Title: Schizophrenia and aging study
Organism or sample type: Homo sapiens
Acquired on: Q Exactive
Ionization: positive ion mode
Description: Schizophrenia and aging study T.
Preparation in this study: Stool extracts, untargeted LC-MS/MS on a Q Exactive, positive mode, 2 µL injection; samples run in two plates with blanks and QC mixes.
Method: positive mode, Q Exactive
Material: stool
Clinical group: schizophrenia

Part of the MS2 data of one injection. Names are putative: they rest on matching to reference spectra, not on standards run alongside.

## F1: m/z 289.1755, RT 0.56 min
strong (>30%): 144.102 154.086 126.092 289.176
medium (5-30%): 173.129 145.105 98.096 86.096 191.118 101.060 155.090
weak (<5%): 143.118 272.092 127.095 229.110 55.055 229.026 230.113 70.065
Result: Likely formula C13H24N2O5 ([M+H]+, ion C13H25N2O5+).
Peak assignments: m/z 86.096 C5H12N+; m/z 98.096 C6H12N+; m/z 101.060 C5H9O2+; m/z 126.092 C7H12NO+; m/z 143.118 C7H15N2O+; m/z 144.102 C7H14NO2+; m/z 154.086 C8H12NO2+; m/z 173.129 C8H17N2O2+; m/z 191.118 C11H15N2O+; m/z 289.176 C13H25N2O5+ (precursor)

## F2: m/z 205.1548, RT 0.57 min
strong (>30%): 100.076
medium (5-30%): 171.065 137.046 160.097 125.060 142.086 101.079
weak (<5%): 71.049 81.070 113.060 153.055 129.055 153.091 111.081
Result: Ion formula C9H21N2O3+; adduct and structure open.
Peak assignments: m/z 71.049 C4H7O+; m/z 81.070 C6H9+; m/z 100.076 C5H10NO+; m/z 142.086 C7H12NO2+; m/z 160.097 C7H14NO3+

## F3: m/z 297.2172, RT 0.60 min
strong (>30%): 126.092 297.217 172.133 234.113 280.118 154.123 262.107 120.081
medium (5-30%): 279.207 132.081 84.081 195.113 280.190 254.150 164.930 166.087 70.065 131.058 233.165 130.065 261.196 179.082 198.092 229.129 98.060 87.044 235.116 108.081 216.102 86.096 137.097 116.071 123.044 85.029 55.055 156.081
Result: Likely formula C16H28N2O3 ([M+H]+, ion C16H29N2O3+).
Peak assignments: m/z 55.055 C4H7+; m/z 70.065 C4H8N+; m/z 84.081 C5H10N+; m/z 85.029 C4H5O2+; m/z 86.096 C5H12N+; m/z 87.044 C4H7O2+; m/z 98.060 C5H8NO+; m/z 108.081 C7H10N+; m/z 116.071 C5H10NO2+; m/z 120.081 C8H10N+; m/z 123.044 C7H7O2+; m/z 126.092 C7H12NO+; m/z 130.065 C9H8N+; m/z 132.081 C9H10N+; m/z 137.097 C9H13O+; m/z 154.123 C9H16NO+; m/z 156.081 C11H10N+; m/z 166.087 C9H12NO2+; m/z 172.133 C9H18NO2+; m/z 195.113 C10H15N2O2+; m/z 233.165 C14H21N2O+; m/z 261.196 C16H25N2O+; m/z 279.207 C16H27N2O2+; m/z 280.190 C16H26NO3+; m/z 297.217 C16H29N2O3+ (precursor)

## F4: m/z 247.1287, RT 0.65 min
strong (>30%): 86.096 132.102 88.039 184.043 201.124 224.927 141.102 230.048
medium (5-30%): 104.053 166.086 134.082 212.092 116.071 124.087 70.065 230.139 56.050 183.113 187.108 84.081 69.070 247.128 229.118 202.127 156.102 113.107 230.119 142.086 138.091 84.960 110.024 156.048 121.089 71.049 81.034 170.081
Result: Level 3: C10H18N2O5 | [M+H]+ | aspartylleucine or isomer | CC(C)CC(NC(=O)C(N)CC(=O)O)C(=O)O.
Peak assignments: m/z 56.050 C3H6N+; m/z 69.070 C5H9+; m/z 70.065 C4H8N+; m/z 84.081 C5H10N+; m/z 86.096 C5H12N+; m/z 88.039 C3H6NO2+; m/z 110.024 C5H4NO2+; m/z 113.107 C6H13N2+; m/z 116.071 C5H10NO2+; m/z 132.102 C6H14NO2+; m/z 141.102 C7H13N2O+; m/z 156.102 C8H14NO2+; m/z 166.086 C9H12NO2+; m/z 183.113 C9H15N2O2+; m/z 187.108 C8H15N2O3+; m/z 201.124 C9H17N2O3+; m/z 212.092 C10H14NO4+; m/z 229.118 C10H17N2O4+; m/z 247.128 C10H19N2O5+ (precursor)

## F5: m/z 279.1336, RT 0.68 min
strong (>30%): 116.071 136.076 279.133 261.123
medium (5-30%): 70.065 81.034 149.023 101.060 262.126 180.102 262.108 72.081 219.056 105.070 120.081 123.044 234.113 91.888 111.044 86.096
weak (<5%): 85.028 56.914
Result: Likely formula C14H18N2O4 ([M+H]+, ion C14H19N2O4+). Likely class: Carboxylic acids and derivatives.
Peak assignments: m/z 70.065 C4H8N+; m/z 72.081 C4H10N+; m/z 81.034 C5H5O+; m/z 85.028 C4H5O2+; m/z 86.096 C5H12N+; m/z 101.060 C5H9O2+; m/z 105.070 C8H9+; m/z 111.044 C6H7O2+; m/z 116.071 C5H10NO2+; m/z 120.081 C8H10N+; m/z 123.044 C7H7O2+; m/z 136.076 C8H10NO+; m/z 149.023 C8H5O3+; m/z 180.102 C10H14NO2+; m/z 234.113 C13H16NO3+; m/z 261.123 C14H17N2O3+; m/z 262.108 C14H16NO4+; m/z 279.133 C14H19N2O4+ (precursor)
Chance of each structure for C14H18N2O4 [M+H]+: tyrosyl-proline, NC(Cc1ccc(O)cc1)C(=O)N1CCCC1C(=O)O: 0.30; something else: 0.70

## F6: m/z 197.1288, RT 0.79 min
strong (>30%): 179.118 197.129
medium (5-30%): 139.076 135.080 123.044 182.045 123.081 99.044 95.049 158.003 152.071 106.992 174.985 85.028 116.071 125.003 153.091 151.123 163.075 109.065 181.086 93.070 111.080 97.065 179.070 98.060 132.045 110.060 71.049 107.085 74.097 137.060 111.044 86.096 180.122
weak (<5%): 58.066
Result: Ion formula probably C10H17N2O2+.
Peak assignments: m/z 58.066 C3H8N+; m/z 71.049 C4H7O+; m/z 74.097 C4H12N+; m/z 85.028 C4H5O2+; m/z 86.096 C5H12N+; m/z 93.070 C7H9+; m/z 95.049 C6H7O+; m/z 97.065 C6H9O+; m/z 98.060 C5H8NO+; m/z 99.044 C5H7O2+; m/z 107.085 C8H11+; m/z 109.065 C7H9O+; m/z 110.060 C6H8NO+; m/z 111.044 C6H7O2+; m/z 111.080 C7H11O+; m/z 116.071 C5H10NO2+; m/z 123.044 C7H7O2+; m/z 123.081 C8H11O+; m/z 135.080 C9H11O+; m/z 137.060 C8H9O2+; m/z 139.076 C8H11O2+; m/z 151.123 C9H15N2+; m/z 152.071 C8H10NO2+; m/z 153.091 C9H13O2+; m/z 179.118 C10H15N2O+; m/z 197.129 C10H17N2O2+ (precursor)

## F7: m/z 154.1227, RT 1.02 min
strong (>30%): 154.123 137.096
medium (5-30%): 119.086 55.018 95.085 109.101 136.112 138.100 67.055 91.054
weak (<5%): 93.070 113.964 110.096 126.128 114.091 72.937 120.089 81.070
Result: Ion formula C9H16NO+; adduct and structure open.
Peak assignments: m/z 55.018 C3H3O+; m/z 67.055 C5H7+; m/z 91.054 C7H7+; m/z 93.070 C7H9+; m/z 95.085 C7H11+; m/z 109.101 C8H13+; m/z 110.096 C7H12N+; m/z 114.091 C6H12NO+; m/z 119.086 C9H11+; m/z 126.128 C8H16N+; m/z 136.112 C9H14N+; m/z 137.096 C9H13O+; m/z 154.123 C9H16NO+ (precursor)

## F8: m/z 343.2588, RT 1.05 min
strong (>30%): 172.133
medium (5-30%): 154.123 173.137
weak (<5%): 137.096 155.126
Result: Ion formula C18H35N2O4+; adduct and structure open.
Peak assignments: m/z 154.123 C9H16NO+; m/z 172.133 C9H18NO2+

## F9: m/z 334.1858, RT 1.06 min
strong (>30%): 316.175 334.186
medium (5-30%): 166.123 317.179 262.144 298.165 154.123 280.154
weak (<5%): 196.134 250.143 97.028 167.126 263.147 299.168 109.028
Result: Likely formula C15H27NO7 ([M+H]+, ion C15H28NO7+).
Peak assignments: m/z 154.123 C9H16NO+; m/z 166.123 C10H16NO+; m/z 196.134 C11H18NO2+; m/z 262.144 C15H20NO3+; m/z 280.154 C15H22NO4+; m/z 298.165 C15H24NO5+; m/z 316.175 C15H26NO6+; m/z 334.186 C15H28NO7+ (precursor)

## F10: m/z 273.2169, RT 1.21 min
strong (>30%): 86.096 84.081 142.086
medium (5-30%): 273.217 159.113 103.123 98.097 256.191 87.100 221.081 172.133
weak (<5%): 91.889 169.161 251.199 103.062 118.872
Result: Likely formula C14H28N2O3 ([M+H]+, ion C14H29N2O3+).
Peak assignments: m/z 84.081 C5H10N+; m/z 86.096 C5H12N+; m/z 98.097 C6H12N+; m/z 103.123 C5H15N2+; m/z 142.086 C7H12NO2+; m/z 159.113 C7H15N2O2+; m/z 172.133 C9H18NO2+; m/z 256.191 C14H26NO3+; m/z 273.217 C14H29N2O3+ (precursor)

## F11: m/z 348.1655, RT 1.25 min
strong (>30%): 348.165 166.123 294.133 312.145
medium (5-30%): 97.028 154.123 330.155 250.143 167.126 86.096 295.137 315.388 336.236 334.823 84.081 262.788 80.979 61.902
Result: Ion formula C15H26NO8+; adduct and structure open.
Peak assignments: m/z 84.081 C5H10N+; m/z 86.096 C5H12N+; m/z 97.028 C5H5O2+; m/z 154.123 C9H16NO+; m/z 166.123 C10H16NO+; m/z 250.143 C14H20NO3+; m/z 294.133 C15H20NO5+; m/z 312.145 C15H22NO6+; m/z 330.155 C15H24NO7+; m/z 348.165 C15H26NO8+ (precursor)

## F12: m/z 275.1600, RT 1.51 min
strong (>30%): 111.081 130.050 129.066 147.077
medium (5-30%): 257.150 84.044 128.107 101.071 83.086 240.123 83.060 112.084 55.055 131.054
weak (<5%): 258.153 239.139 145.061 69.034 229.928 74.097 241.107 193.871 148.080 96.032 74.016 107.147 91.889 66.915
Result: Likely formula C12H22N2O5 ([M+H]+, ion C12H23N2O5+).
Peak assignments: m/z 55.055 C4H7+; m/z 83.060 C4H7N2+; m/z 83.086 C6H11+; m/z 84.044 C4H6NO+; m/z 101.071 C4H9N2O+; m/z 111.081 C7H11O+; m/z 128.107 C7H14NO+; m/z 129.066 C5H9N2O2+; m/z 130.050 C5H8NO3+; m/z 147.077 C5H11N2O3+; m/z 240.123 C12H18NO4+; m/z 257.150 C12H21N2O4+
Chance of each structure for C12H22N2O5 [M+H]+: N(2)-(3-hydroxy-3-methylhexanoyl)-glutamine, CCCC(C)(O)CC(=O)NC(CCC(N)=O)C(=O)O: 0.30; 5-amino-2-(3-hydroxyheptanoylamino)-5-oxopentanoic acid, CCCCC(O)CC(=O)NC(CCC(N)=O)C(=O)O (in silico): 0.03; something else: 0.67

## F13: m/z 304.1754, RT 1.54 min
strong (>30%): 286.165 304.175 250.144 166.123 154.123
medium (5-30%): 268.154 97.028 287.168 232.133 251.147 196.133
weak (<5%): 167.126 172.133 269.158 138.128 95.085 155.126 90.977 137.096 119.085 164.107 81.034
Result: Likely formula C14H25NO6 ([M+H]+, ion C14H26NO6+).
Peak assignments: m/z 97.028 C5H5O2+; m/z 154.123 C9H16NO+; m/z 166.123 C10H16NO+; m/z 172.133 C9H18NO2+; m/z 196.133 C11H18NO2+; m/z 232.133 C14H18NO2+; m/z 250.144 C14H20NO3+; m/z 268.154 C14H22NO4+; m/z 286.165 C14H24NO5+; m/z 304.175 C14H26NO6+ (precursor)
Chance of each structure for C14H25NO6 [M+H]+: O=C(O)CC1(CNCC2(O)OCC(O)C2O)CCCCC1 (in silico): 0.14; CC(C)CC1CC(=O)N(CC2(O)OCC(O)C(O)C2O)C1: 0.03; something else: 0.83

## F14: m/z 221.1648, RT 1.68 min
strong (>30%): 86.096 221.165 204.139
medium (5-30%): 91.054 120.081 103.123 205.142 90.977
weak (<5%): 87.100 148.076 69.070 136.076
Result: Likely formula C13H20N2O ([M+H]+, ion C13H21N2O+).
Peak assignments: m/z 86.096 C5H12N+; m/z 91.054 C7H7+; m/z 103.123 C5H15N2+; m/z 120.081 C8H10N+; m/z 204.139 C13H18NO+; m/z 221.165 C13H21N2O+ (precursor)
Chance of each structure for C13H20N2O [M+H]+: N-(5-aminopentyl)-2-phenylacetamide, NCCCCCNC(=O)Cc1ccccc1 (in silico): 0.23; something else: 0.77

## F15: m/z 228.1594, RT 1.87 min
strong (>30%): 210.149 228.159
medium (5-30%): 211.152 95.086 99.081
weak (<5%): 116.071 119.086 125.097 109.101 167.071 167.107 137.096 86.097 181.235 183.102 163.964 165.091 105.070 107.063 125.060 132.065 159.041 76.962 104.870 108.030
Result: Likely formula C12H21NO3 ([M+H]+, ion C12H22NO3+).
Peak assignments: m/z 95.086 C7H11+; m/z 99.081 C6H11O+; m/z 109.101 C8H13+; m/z 116.071 C5H10NO2+; m/z 119.086 C9H11+; m/z 125.097 C8H13O+; m/z 210.149 C12H20NO2+; m/z 228.159 C12H22NO3+ (precursor)

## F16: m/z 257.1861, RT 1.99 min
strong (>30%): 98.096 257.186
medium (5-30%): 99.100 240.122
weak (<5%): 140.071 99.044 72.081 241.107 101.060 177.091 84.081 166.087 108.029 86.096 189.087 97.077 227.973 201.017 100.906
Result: Likely formula C13H24N2O3 ([M+H]+, ion C13H25N2O3+).
Peak assignments: m/z 98.096 C6H12N+; m/z 99.044 C5H7O2+; m/z 140.071 C7H10NO2+; m/z 257.186 C13H25N2O3+ (precursor)

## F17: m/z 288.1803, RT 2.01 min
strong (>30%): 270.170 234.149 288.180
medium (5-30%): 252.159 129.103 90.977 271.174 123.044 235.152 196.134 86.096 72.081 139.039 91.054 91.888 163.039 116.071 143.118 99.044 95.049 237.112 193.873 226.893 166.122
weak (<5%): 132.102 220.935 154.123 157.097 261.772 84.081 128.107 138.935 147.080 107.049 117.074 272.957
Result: Likely formula C14H25NO5 ([M+H]+, ion C14H26NO5+).
Peak assignments: m/z 72.081 C4H10N+; m/z 84.081 C5H10N+; m/z 86.096 C5H12N+; m/z 91.054 C7H7+; m/z 95.049 C6H7O+; m/z 99.044 C5H7O2+; m/z 107.049 C7H7O+; m/z 116.071 C5H10NO2+; m/z 123.044 C7H7O2+; m/z 128.107 C7H14NO+; m/z 132.102 C6H14NO2+; m/z 139.039 C7H7O3+; m/z 147.080 C10H11O+; m/z 154.123 C9H16NO+; m/z 166.122 C10H16NO+; m/z 196.134 C11H18NO2+; m/z 234.149 C14H20NO2+; m/z 252.159 C14H22NO3+; m/z 270.170 C14H24NO4+; m/z 288.180 C14H26NO5+ (precursor)

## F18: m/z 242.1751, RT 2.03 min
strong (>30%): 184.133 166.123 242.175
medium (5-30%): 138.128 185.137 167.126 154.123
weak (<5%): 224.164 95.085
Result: Likely formula C13H23NO3 ([M+H]+, ion C13H24NO3+).
Peak assignments: m/z 138.128 C9H16N+; m/z 154.123 C9H16NO+; m/z 166.123 C10H16NO+; m/z 184.133 C10H18NO2+; m/z 242.175 C13H24NO3+ (precursor)
